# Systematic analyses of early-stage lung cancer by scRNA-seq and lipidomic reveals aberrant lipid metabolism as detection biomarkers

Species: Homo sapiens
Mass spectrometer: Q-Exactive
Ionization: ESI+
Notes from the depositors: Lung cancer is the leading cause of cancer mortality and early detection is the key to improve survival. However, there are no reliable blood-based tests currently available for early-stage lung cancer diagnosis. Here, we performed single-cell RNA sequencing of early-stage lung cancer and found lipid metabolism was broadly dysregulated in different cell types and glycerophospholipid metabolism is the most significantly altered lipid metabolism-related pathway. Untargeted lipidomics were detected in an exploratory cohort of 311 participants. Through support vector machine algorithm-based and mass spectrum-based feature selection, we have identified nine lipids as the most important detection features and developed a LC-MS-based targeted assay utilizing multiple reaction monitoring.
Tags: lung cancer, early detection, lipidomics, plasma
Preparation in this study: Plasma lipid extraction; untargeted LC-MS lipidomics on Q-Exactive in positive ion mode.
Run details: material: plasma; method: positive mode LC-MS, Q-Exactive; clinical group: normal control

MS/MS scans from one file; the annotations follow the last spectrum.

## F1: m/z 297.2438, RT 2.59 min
• 279.2328|100 "C18H31O2+ (loss of H2O)"
• 81.0708|68 "C6H9+"
• 71.0865|59 "C5H11+"
• 67.0552|58 "C5H7+"
• 95.0864|54 "C7H11+"
• 97.1021|49 "C7H13+"
• 99.0813|46 "C6H11O+"
• 109.1021|44 "C8H13+"
• 69.0708|38 "C5H9+"
• 261.2222|29 "C18H29O+ (loss of 2 H2O)"
• 147.1172|29 "C11H15+"
• 83.0865|29 "C6H11+"
• 135.1173|28 "C10H15+"
• 125.0966|27 "C8H13O+"
## F2: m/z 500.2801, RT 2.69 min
• 88.1130|100 "C5H14N+"
• 359.2592|49 "C23H35O3+"
• 59.0614|38
• 67.0552|12 "C5H7+"
• 81.0707|12 "C6H9+"
• 79.0552|11 "C6H7+"
• 71.0865|11 "C5H11+"
• 360.2614|10
• 129.0553|10 "C6H9O3+"
• 93.0708|9 "C7H9+"
• 102.1286|9 "C6H16N+"
• 95.0863|9 "C7H11+"
• 91.0551|9 "C7H7+"
• 105.0707|9 "C8H9+"
## F3: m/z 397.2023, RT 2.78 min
• 119.0862|100 "C9H11+"
• 135.0810|44 "C9H11O+"
• 107.0863|34 "C8H11+"
• 59.0614|24
• 133.0655|23 "C9H9O+"
• 207.1023|18 "C12H15O3+"
• 101.0242|12 "C4H5O3+"
• 263.1287|11 "C15H19O4+"
• 397.2024|10 "C24H29O5+ precursor"
• 95.0499|8 "C6H7O+"
• 111.0447|8 "C6H7O2+"
• 83.0501|7 "C5H7O+"
• 120.0894|6
• 69.0345|6 "C4H5O+"
## F4: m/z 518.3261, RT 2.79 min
• 184.0741|100
• 104.1078|50 "C5H14NO+"
• 518.3268|32 "C26H49NO7P+ precursor"
• 86.0973|24 "C5H12N+"
• 59.0614|20
• 125.0004|10 "C2H6O4P+"
• 60.0819|6 "C3H10N+"
• 185.0776|5
• 500.3166|4 "C26H47NO6P+ (loss of H2O)"
## F5: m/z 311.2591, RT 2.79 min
• 69.0709|100 "C5H9+"
• 103.0762|67 "C5H11O2+"
• 81.0708|57 "C6H9+"
• 95.0863|42 "C7H11+"
• 67.0552|37 "C5H7+"
• 279.2330|26 "C18H31O2+ (loss of CH4O)"
• 109.1019|26 "C8H13+"
• 59.0501|25 "C3H7O+"
• 55.0552|16 "C4H7+"
• 121.1018|16 "C9H13+"
• 83.0861|13 "C6H11+"
• 311.2582|13 "C19H35O3+ precursor"
• 57.0708|13 "C4H9+"
• 107.0861|12 "C8H11+"
## F6: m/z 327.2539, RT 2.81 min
• 327.2540|100 "C19H35O4+ precursor"
• 95.0864|79 "C7H11+"
• 81.0708|61 "C6H9+"
• 109.1020|39 "C8H13+"
• 67.0553|29 "C5H7+"
• 69.0709|24 "C5H9+"
• 59.0614|23
• 83.0865|20 "C6H11+"
• 71.0865|16 "C5H11+"
• 123.1180|16 "C9H15+"
• 97.1018|13 "C7H13+"
• 91.9329|12
• 217.1964|12 "C16H25+"
• 235.2066|11 "C16H27O+ (loss of C3H8O3)"
## F7: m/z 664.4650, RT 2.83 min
• 89.0606|100 "C4H9O2+"
• 59.0614|62
• 133.0866|48 "C6H13O3+"
• 664.4659|47 "C34H66NO11+ precursor"
• 71.0865|41 "C5H11+"
• 102.1285|26
• 277.2157|25
• 647.4399|25 "C34H63O11+ (loss of NH3)"
• 57.0708|22 "C4H9+"
• 87.0448|20 "C4H7O2+"
• 233.1906|20 "C16H25O+"
• 121.0654|17 "C8H9O+"
• 104.1077|14
• 184.0740|13
## F8: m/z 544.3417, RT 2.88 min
• 184.0740|100
• 86.0973|17 "C5H12N+"
• 544.3423|11 "C28H51NO7P+ precursor"
• 125.0004|9 "C2H6O4P+"
• 104.1078|8 "C5H14NO+"
## F9: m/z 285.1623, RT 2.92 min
• 173.0368|100 "C7H10O3P+"
• 229.0995|70 "C11H18O3P+ (loss of C4H8)"
• 57.0709|18 "C4H9+"
• 95.0500|14
• 230.1031|7
• 174.0404|5
• 147.1175|5 "C11H15+"
## F10: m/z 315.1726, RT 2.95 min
• 203.0474|100 "C8H12O4P+"
• 259.1100|72 "C12H20O4P+ (loss of C4H8)"
• 57.0709|13 "C4H9+"
• 315.1730|9 "C16H28O4P+ precursor"
• 260.1135|8
• 204.0509|7
• 127.0161|4 "C2H8O4P+"
## F11: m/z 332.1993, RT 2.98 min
• 203.0476|100 "C8H12O4P+"
• 259.1102|98 "C12H20O4P+ (loss of C4H11N)"
• 315.1729|56 "C16H28O4P+ (loss of NH3)"
• 57.0709|17 "C4H9+"
• 151.0763|11
• 260.1140|9
• 204.0510|7
• 316.1751|7
• 81.0343|6 "C5H5O+"
• 280.2657|4
## F12: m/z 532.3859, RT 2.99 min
• 89.0606|100
• 515.3604|87 "C28H51O8+ (loss of NH3)"
• 88.1130|54
• 71.0866|42 "C5H11+"
• 133.0865|40
• 59.0614|40
• 532.3879|36 "C28H54NO8+ precursor"
• 121.0654|33 "C8H9O+"
• 277.2168|25 "C18H29O2+"
• 57.0710|22 "C4H9+"
• 233.1900|19 "C16H25O+"
• 516.3619|17
• 403.2347|16 "C20H35O8+"
• 177.1129|14
## F13: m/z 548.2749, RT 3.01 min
• 184.0740|100
• 59.0614|93
• 548.2783|72 "C27H44NNaO7P+ precursor"
• 186.0784|59 "C8H12NO4+"
• 120.9669|56
• 185.0776|54
• 86.0975|42 "C5H12N+"
• 505.2341|42 "C25H39NaO7P+ (loss of C2H5N)"
• 164.0088|33 "C2H8NNaO4P+"
• 102.1283|24 "C6H16N+"
• 407.2117|24
• 81.0706|21 "C6H9+"
• 125.0004|20
• 385.2748|20
## F14: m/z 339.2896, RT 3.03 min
• 339.2908|100 "C21H39O3+ precursor"
• 69.0709|51 "C5H9+"
• 95.0864|41 "C7H11+"
• 83.0866|36 "C6H11+"
• 81.0708|33 "C6H9+"
• 97.1021|28 "C7H13+"
• 91.9302|26
• 109.1023|23 "C8H13+"
• 121.1020|19 "C9H13+"
• 67.0551|19 "C5H7+"
• 107.0864|15 "C8H11+"
• 55.0552|14 "C4H7+"
• 93.0707|14 "C7H9+"
• 265.2544|13 "C18H33O+ (loss of C3H6O2)"
## F15: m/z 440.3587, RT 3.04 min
• 89.0606|100 "C4H9O2+"
• 423.3334|60 "C22H47O7+ (loss of NH3)"
• 85.1021|45 "C6H13+"
• 59.0614|44
• 133.0865|42 "C6H13O3+"
• 71.0865|38 "C5H11+"
• 57.0709|30 "C4H9+"
• 102.1287|26
• 101.0603|17 "C5H9O2+"
• 283.1776|16 "C12H27O7+"
• 424.3353|15
• 129.0550|13 "C6H9O3+"
• 111.0445|13 "C6H7O2+"
• 177.1127|11 "C8H17O4+"
## F16: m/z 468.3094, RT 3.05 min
• 184.0741|100
• 104.1078|81 "C5H14NO+"
• 468.3127|46 "C22H47NO7P+ precursor"
• 59.0614|28
• 86.0974|28 "C5H12N+"
• 125.0005|12 "C2H6O4P+"
• 85.0293|9 "C4H5O2+"
• 60.0818|8 "C3H10N+"
• 450.3007|8 "C22H45NO6P+ (loss of H2O)"
• 427.1263|5
• 185.0777|4
## F17: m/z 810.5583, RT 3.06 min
• 89.0606|100 "C4H9O2+"
• 810.5588|47 "C41H80NO14+ precursor"
• 133.0865|43 "C6H13O3+"
• 71.0865|34 "C5H11+"
• 87.0449|27 "C4H7O2+"
• 247.2063|21 "C17H27O+"
• 291.2332|19 "C19H31O2+"
• 85.1022|19 "C6H13+"
• 177.1128|17 "C8H17O4+"
• 793.5325|15 "C41H77O14+ (loss of NH3)"
• 57.0709|14 "C4H9+"
• 121.0656|11 "C8H9O+"
• 147.0810|9 "C10H11O+"
• 131.0707|8 "C6H11O3+"
## F18: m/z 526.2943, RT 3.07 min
• 385.2751|100
• 67.0552|23 "C5H7+"
• 79.0552|22 "C6H7+"
• 91.0551|22 "C7H7+"
• 93.0708|22 "C7H9+"
• 86.0974|21
• 386.2790|18
• 59.0614|18
• 81.0709|15 "C6H9+"
• 105.0706|14 "C8H9+"
• 119.0862|12 "C9H11+"
• 95.0863|10 "C7H11+"
• 62.0611|10 "C2H8NO+"
• 131.0863|9 "C10H11+"
## F19: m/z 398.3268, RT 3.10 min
• 85.0293|100 "C4H5O2+"
• 398.3326|45 "C23H44NO4+ precursor"
• 59.0614|15
• 60.0818|8 "C3H10N+"
• 119.0862|5 "C9H11+"
• 95.0862|4 "C7H11+"
## F20: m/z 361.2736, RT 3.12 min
• 361.2758|100 "C23H37O3+ precursor"
• 91.0551|96 "C7H7+"
• 67.0552|88 "C5H7+"
• 79.0552|87 "C6H7+"
• 93.0707|79 "C7H9+"
• 81.0709|79 "C6H9+"
• 105.0707|73 "C8H9+"
• 95.0862|68 "C7H11+"
• 119.0861|54 "C9H11+"
• 133.1013|41 "C10H13+"
• 69.0706|41 "C5H9+"
• 107.0861|37 "C8H11+"
• 117.0703|33 "C9H9+"
• 129.0553|33 "C6H9O3+"

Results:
F1 (297.2438): The ion is C18H33O3+.
F2 (500.2801): LPE 20:5, C25H42NO7P, [M+H]+; lysophosphatidylethanolamine by its class-specific fragments. The chain is known only by its carbons and double bonds.
F3 (397.2023): Tentative composition C24H29O5+.
F4 (518.3261): Level 3: LPC 18:3 | C26H48NO7P | [M+H]+. Double-bond position and branching are not determined.
F5 (311.2591): The ion is C19H35O3+.
F6 (327.2539): Likely formula C19H34O4 ([M+H]+, ion C19H35O4+).
F7 (664.4650): The ion is C34H66NO11+.
F8 (544.3417): LPC 20:4, C28H50NO7P, [M+H]+; lysophosphatidylcholine by its class-specific fragments.
F9 (285.1623): Likely formula C15H25O3P ([M+H]+, ion C15H26O3P+).
Possible structures for C15H25O3P [M+H]+ (probability): (2,4-ditert-butylphenoxy)-methylphosphinic acid, CC(C)(C)c1ccc(OP(C)(=O)O)c(C(C)(C)C)c1: 32%; (2,4-ditert-butylphenyl) methyl hydrogen phosphite, COP(O)Oc1ccc(C(C)(C)C)cc1C(C)(C)C: 18%; something else: 50%
F10 (315.1726): Likely formula C16H27O4P ([M+H]+, ion C16H28O4P+).
Possible structures for C16H27O4P [M+H]+ (probability): COP(=O)(OC)Oc1ccc(C(C)(C)C)cc1C(C)(C)C (in silico): 19%; something else: 81%
F11 (332.1993): Likely formula C16H27O4P ([M+NH4]+, ion C16H31NO4P+).
Possible structures for C16H27O4P [M+NH4]+ (probability): COP(=O)(OC)Oc1ccc(C(C)(C)C)cc1C(C)(C)C (in silico): 6%; COP(=O)(OC)Oc1cc(C(C)(C)C)cc(C(C)(C)C)c1 (in silico): 5%; COP(=O)(OC)c1cc(C(C)(C)C)c(O)c(C(C)(C)C)c1 (in silico): 3%; something else: 86%
F12 (532.3859): The ion is C28H54NO8+.
F13 (548.2749): The ion is C27H44NNaO7P+.
F14 (339.2896): The ion is C21H39O3+. Class: Glycerolipids.
F15 (440.3587): The ion is C22H50NO7+. Class: Organooxygen compounds.
F16 (468.3094): LPC 14:0, C22H46NO7P, [M+H]+; lysophosphatidylcholine by its class-specific fragments. Branching and the place of the chain on the backbone are not determined.
F17 (810.5583): Likely formula C41H76O14 ([M+NH4]+, ion C41H80NO14+).
Possible structures for C41H76O14 [M+NH4]+ (probability): CCCCCCCCCc1ccc(OCCOCCOCCOCCOCCOCCOCCOCCOCCOCCOCCOCCOCCO)cc1: 46%; CCCCCCC(C)(C)c1ccc(OCCOCCOCCOCCOCCOCCOCCOCCOCCOCCOCCOCCOCCO)cc1: 7%; CCC(C)CCC(CC)c1ccc(OCCOCCOCCOCCOCCOCCOCCOCCOCCOCCOCCOCCOCCO)cc1: 5%; CCCCCC(C)(CC)c1ccc(OCCOCCOCCOCCOCCOCCOCCOCCOCCOCCOCCOCCOCCO)cc1: 4%; something else: 38%
F18 (526.2943): Level 3: LPE 22:6 | C27H44NO7P | [M+H]+. The chain is known only by its carbons and double bonds.
F19 (398.3268): Fragments are those of a acylcarnitine. Mass fits CAR 16:1, C23H43NO4, as [M+H]+.
F20 (361.2736): The ion is C23H37O3+.
